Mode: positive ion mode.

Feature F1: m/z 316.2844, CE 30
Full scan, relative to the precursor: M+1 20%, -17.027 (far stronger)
55.0549	5 [C4H7+]
57.0705	24 [C4H9+]
67.0548	9 [C5H7+]
69.0704	13 [C5H9+]
71.0860	30 [C5H11+]
79.0546	5 [C6H7+]
81.0701	25 [C6H9+]
83.0855	18 [C6H11+]
95.0854	14 [C7H11+]
97.1013	17 [C7H13+]
106.0862	7
107.0857	10 [C8H11+]
109.1011	7 [C8H13+]
111.1170	8 [C8H15+]
123.1168	12 [C9H15+ (C9H23NO3 lost)]
133.1011	6 [C10H13+ (C8H25NO3 lost)]
141.1273	21 [C9H17O+ (C9H21NO2 lost)]
184.2060	4 [C12H26N+ (C6H12O3 lost)]
245.2266	10 [C18H29+ (H9NO3 lost)]
253.2529	7 [C17H33O+ (CH5NO2 lost)]
263.2368	11 [C18H31O+ (2 H2O + NH3 lost)]
281.2484	9 [C18H33O2+ (H2O + NH3 lost)]
299.2581	100 [C18H35O3+ (NH3 lost)]
300.2603	6
316.2866	6 [C18H38NO3+ (precursor)]
Annotation?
Likely formula C18H34O3 ([M+NH4]+, ion C18H38NO3+). tR 14.1 min.
Candidates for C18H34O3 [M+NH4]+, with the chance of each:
- 10-Oxooctadecanoic acid, CCCCCCCCC(=O)CCCCCCCCC(=O)O 0.27
- FA 18:1+1O, CCCCCCCCC1OC1CCCCCCCC(=O)O 0.24
- 13-oxo-octadecanoic acid, CCCCCC(=O)CCCCCCCCCCCC(=O)O 0.03
- 8-oxo-octadecanoic acid, CCCCCCCCCCC(=O)CCCCCCC(=O)O 0.03
- none of these 0.43

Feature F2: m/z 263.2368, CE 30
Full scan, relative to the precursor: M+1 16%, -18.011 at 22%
55.0550	10 [C4H7+]
57.0705	29 [C4H9+]
67.0547	56 [C5H7+ (C13H24O lost)]
69.0704	12 [C5H9+ (C13H22O lost)]
71.0862	17 [C5H11+ (C13H20O lost)]
79.0547	15 [C6H7+ (C12H24O lost)]
81.0701	73 [C6H9+ (C12H22O lost)]
83.0858	15 [C6H11+ (C12H20O lost)]
85.0650	6 [C5H9O+ (C13H22 lost)]
85.9066	5
91.0542	13 [C7H7+ (C11H24O lost)]
93.0701	22 [C7H9+ (C11H22O lost)]
95.0855	87 [C7H11+ (C11H20O lost)]
97.0646	8 [C6H9O+ (C12H22 lost)]
97.1011	7 [C7H13+ (C11H18O lost)]
99.0802	6 [C6H11O+ (C12H20 lost)]
105.0699	19 [C8H9+ (C10H22O lost)]
107.0854	23 [C8H11+ (C10H20O lost)]
109.1009	45 [C8H13+ (C10H18O lost)]
119.0855	22 [C9H11+ (C9H20O lost)]
121.1013	22 [C9H13+ (C9H18O lost)]
123.1166	26 [C9H15+ (C9H16O lost)]
133.1016	26 [C10H13+ (C8H18O lost)]
135.1170	20 [C10H15+ (C8H16O lost)]
137.1323	13 [C10H17+ (C8H14O lost)]
141.1271	12 [C9H17O+ (C9H14 lost)]
147.1165	32 [C11H15+ (C7H16O lost)]
149.1324	19 [C11H17+ (C7H14O lost)]
151.1475	9 [C11H19+ (C7H12O lost)]
161.1325	20 [C12H17+ (C6H14O lost)]
163.1489	7 [C12H19+ (C6H12O lost)]
175.1483	11 [C13H19+ (C5H12O lost)]
189.1634	7 [C14H21+ (C4H10O lost)]
245.2264	60 [C18H29+ (H2O lost)]
263.2366	100 [C18H31O+ (precursor)]
Best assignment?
The ion is C18H31O+. tR 14.1 min.

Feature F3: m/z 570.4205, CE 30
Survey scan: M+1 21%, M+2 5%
57.0341	8 [C3H5O+]
57.0705	80 [C4H9+]
59.0497	80 [C3H7O+]
67.9213	17
69.0703	6 [C5H9+]
71.0860	91 [C5H11+]
83.0858	7 [C6H11+]
85.1013	100 [C6H13+]
87.0441	54 [C4H7O2+]
89.0598	66 [C4H9O2+]
99.1169	11 [C7H15+]
101.0596	21 [C5H9O2+]
103.0389	54 [C4H7O3+]
103.0753	20 [C5H11O2+]
115.0751	10 [C6H11O2+]
117.0544	10 [C5H9O3+]
117.0910	12 [C6H13O2+]
131.0699	7 [C6H11O3+]
133.0858	38 [C6H13O3+]
141.1634	19 [C10H21+]
147.0650	8 [C6H11O4+]
147.1017	5 [C7H15O3+]
175.1324	5 [C9H19O3+]
177.1121	13 [C8H17O4+]
191.0913	21 [C8H15O5+]
193.0490	8 [C10H9O4+]
235.1171	7 [C10H19O6+]
237.0756	11 [C12H13O5+]
249.1323	5 [C11H21O6+]
279.1441	10 [C12H23O7+]
297.1542	10 [C12H25O8+]
337.1848	11
355.1965	21 [C15H31O9+]
413.2368	12 [C18H37O10+ (C10H23N lost)]
553.3956	20 [C28H57O10+ (NH3 lost)]
570.4214	39 [C28H60NO10+ (precursor)]
Identity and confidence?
Likely formula C28H56O10 ([M+NH4]+, ion C28H60NO10+). tR 14.1 min.

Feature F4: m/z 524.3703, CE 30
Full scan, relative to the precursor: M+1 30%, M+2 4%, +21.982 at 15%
60.0813	9 [C3H10N+]
86.0965	28 [C5H12N+]
104.1069	95 [C5H14NO+]
124.9997	11 [C2H6O4P+]
184.0732	100 [C5H15NO4P+]
506.3601	7 [C26H53NO6P+ (H2O lost)]
524.3706	61 [C26H55NO7P+ (precursor)]
Which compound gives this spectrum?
[M+H]+ of LPC 18:0, C26H54NO7P (rule-based lipid annotation). tR 14.1 min.

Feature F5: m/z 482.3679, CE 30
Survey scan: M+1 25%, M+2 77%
57.0704	82 [C4H9+]
59.0497	50 [C3H7O+]
62.0606	10
69.0704	5 [C5H9+]
71.0859	94 [C5H11+]
83.0857	5 [C6H11+]
85.0285	4 [C4H5O2+]
85.1013	100 [C6H13+]
87.0442	19 [C4H7O2+]
89.0597	42 [C4H9O2+]
99.1167	14 [C7H15+]
101.0596	34 [C5H9O2+]
103.0388	78 [C4H7O3+]
103.0752	21 [C5H11O2+]
117.0912	7 [C6H13O2+]
133.0858	10 [C6H13O3+]
141.1637	22 [C10H21+]
147.0650	17 [C6H11O4+]
147.1018	8 [C7H15O3+]
191.0913	33 [C8H15O5+]
205.1075	7 [C9H17O5+]
249.1327	18 [C11H21O6+]
267.1436	25 [C11H23O7+]
307.1744	4
325.1857	34 [C14H29O8+ (C10H23N lost)]
341.3046	21 [C21H41O3+ (C3H11NO5 lost)]
447.3323	8 [C24H47O7+ (H2O + NH3 lost)]
465.3403	32 [C24H49O8+ (NH3 lost)]
466.3470	5
482.3698	4 [C24H52NO8+ (precursor)]
Identity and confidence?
Likely formula C24H48O8 ([M+NH4]+, ion C24H52NO8+). tR 14.1 min.

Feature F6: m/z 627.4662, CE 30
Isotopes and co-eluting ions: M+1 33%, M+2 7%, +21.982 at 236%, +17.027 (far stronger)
57.0704	48 [C4H9+]
59.0497	38 [C3H7O+]
71.0859	58 [C5H11+]
73.0652	7 [C4H9O+]
85.1012	58 [C6H13+]
87.0440	21 [C4H7O2+]
89.0596	100 [C4H9O2+]
99.1166	7 [C7H15+]
101.0596	5 [C5H9O2+]
103.0752	12 [C5H11O2+]
117.0908	13 [C6H13O2+]
131.0702	6 [C6H11O3+]
133.0857	61 [C6H13O3+]
141.1635	11 [C10H21+]
147.1013	4 [C7H15O3+]
175.0964	5 [C8H15O4+]
177.1119	26 [C8H17O4+]
221.1384	5 [C10H21O5+]
411.2592	4 [C19H39O9+]
429.2702	6 [C19H41O10+ (C13H26O lost)]
Annotation?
Likely formula C32H66O11 ([M+H]+, ion C32H67O11+). tR 14.1 min.
Candidates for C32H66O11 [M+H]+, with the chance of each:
- CCCCCCCCCCCCOCCOCCOCCOCCOCCOCCOCCOCCOCCOCCO 0.50
- CC(C)CC(C)CC(CC(C)C)OCCOCCOCCOCCOCCOCCOCCOCCOCCOCCO 0.05
- none of these 0.45

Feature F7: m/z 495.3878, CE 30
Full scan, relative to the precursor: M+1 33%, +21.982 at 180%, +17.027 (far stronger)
57.0705	68 [C4H9+]
59.0497	17
71.0859	92 [C5H11+]
73.0652	9 [C4H9O+]
83.0857	6 [C6H11+]
85.1013	97 [C6H13+]
87.0440	16 [C4H7O2+]
89.0597	100 [C4H9O2+]
99.1167	13 [C7H15+]
103.0754	9
117.0909	12
131.0702	5
131.1064	5 [C7H15O2+]
133.0857	58 [C6H13O3+]
141.1635	29
177.1118	12 [C8H17O4+]
221.1382	14 [C10H21O5+]
239.1489	8 [C10H23O6+]
273.2422	10
279.1803	7
297.1909	8
What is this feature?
Level 3: related to the [M+H]+ ion of Laureth-5, CCCCCCCCCCCCOCCOCCOCCOCCOCCO, with +C4H8O2 (+88.0524 Da). That gives C26H54O8 ([M+H]+). The formula is firmer than the structure. tR 14.2 min.

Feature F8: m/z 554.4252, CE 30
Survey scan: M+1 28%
57.0341	4 [C3H5O+]
57.0705	39 [C4H9+]
59.0497	9 [C3H7O+]
69.0703	3 [C5H9+]
71.0860	52 [C5H11+]
73.0653	9 [C4H9O+]
83.0856	5 [C6H11+]
85.1013	52 [C6H13+]
87.0441	15 [C4H7O2+]
89.0597	80 [C4H9O2+]
97.0647	9 [C6H9O+]
99.1169	6 [C7H15+]
101.0596	31 [C5H9O2+]
115.0752	26 [C6H11O2+]
117.0910	8 [C6H13O2+]
133.0859	22 [C6H13O3+]
141.1637	9 [C10H21+]
177.1121	8 [C8H17O4+]
213.1845	8 [C13H25O2+]
221.1378	4 [C10H21O5+]
273.2418	5 [C16H33O3+]
554.4260	100 [C28H60NO9+ (precursor)]
Best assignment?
Likely formula C28H56O9 ([M+NH4]+, ion C28H60NO9+). tR 14.2 min.

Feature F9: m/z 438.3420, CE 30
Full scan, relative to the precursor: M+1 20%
57.0705	46 [C4H9+]
59.0497	30 [C3H7O+]
71.0860	65 [C5H11+]
85.1013	64 [C6H13+]
87.0441	100 [C4H7O2+]
89.0598	15 [C4H9O2+]
99.1167	8 [C7H15+]
101.0597	5 [C5H9O2+]
103.0389	20 [C4H7O3+]
103.0752	4 [C5H11O2+]
117.0545	14 [C5H9O3+]
117.0909	7 [C6H13O2+]
133.0860	9 [C6H13O3+]
141.1636	16 [C10H21+]
147.0650	14 [C6H11O4+]
151.0964	6 [C6H15O4+]
205.1072	7 [C9H17O5+]
223.1174	5 [C9H19O6+]
237.0758	7
257.2466	6 [C16H33O2+ (C6H15NO5 lost)]
263.1494	9
281.1591	18 [C12H25O7+ (C10H23N lost)]
403.3037	7 [C22H43O6+ (H2O + NH3 lost)]
421.3147	10 [C22H45O7+ (NH3 lost)]
438.3393	10 [C22H48NO7+ (precursor)]
Annotation?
Likely formula C22H44O7 ([M+NH4]+, ion C22H48NO7+). tR 14.2 min.

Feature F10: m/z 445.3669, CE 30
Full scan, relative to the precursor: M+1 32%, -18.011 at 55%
59.0497	13 [C3H7O+]
165.0909	100 [C10H13O2+]
166.0942	5
What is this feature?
The ion is C29H49O3+. tR 14.2 min.

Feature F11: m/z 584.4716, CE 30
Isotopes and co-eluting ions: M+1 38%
57.0340	6 [C3H5O+]
57.0705	26 [C4H9+]
59.0497	48 [C3H7O+]
64.9383	4
64.9416	4
70.0657	3
71.0859	43 [C5H11+]
72.0893	4
73.0653	2 [C4H9O+]
85.1013	38 [C6H13+]
86.1046	4
87.0442	7 [C4H7O2+]
88.0759	5
89.0596	50 [C4H9O2+]
90.0631	3
99.1169	4 [C7H15+]
101.0596	7 [C5H9O2+]
102.0913	3
103.0387	3 [C4H7O3+]
103.0753	8 [C5H11O2+]
110.0360	4
115.0753	7 [C6H11O2+]
117.0907	10 [C6H13O2+]
131.0703	3 [C6H11O3+]
133.0856	31 [C6H13O3+]
141.1636	7 [C10H21+]
175.1323	3 [C9H19O3+]
177.1116	14 [C8H17O4+]
256.2639	16 [C16H34NO+]
283.1748	6 [C12H27O7+]
311.2946	5 [C20H39O2+]
323.2068	5
341.2163	8 [C15H33O8+]
517.3676	3
539.4142	7 [C28H59O9+ (C2H7N lost)]
584.4716	100 [C30H66NO9+ (precursor)]
What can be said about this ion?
The ion is C30H66NO9+. tR 14.2 min.

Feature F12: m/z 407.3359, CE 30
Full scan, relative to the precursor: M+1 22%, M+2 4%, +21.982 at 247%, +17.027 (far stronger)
57.0704	74 [C4H9+]
59.0497	19 [C3H7O+]
71.0859	97 [C5H11+]
83.0857	6 [C6H11+]
85.1012	100 [C6H13+]
87.0441	8 [C4H7O2+]
89.0596	73
99.1167	15 [C7H15+]
103.0751	11 [C5H11O2+]
133.0857	61
141.1635	23 [C10H21+]
151.0962	5 [C6H15O4+]
191.1274	18 [C9H19O4+]
209.1382	10 [C9H21O5+ (C13H26O lost)]
267.1798	13 [C12H27O6+ (C10H20 lost)]
273.2418	9 [C16H33O3+ (C6H14O3 lost)]
407.3360	9 [C22H47O6+ (precursor)]
Which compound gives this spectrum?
The ion is C22H47O6+. tR 14.2 min.

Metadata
Instrument: Thermo Scientific Q Exactive Plus
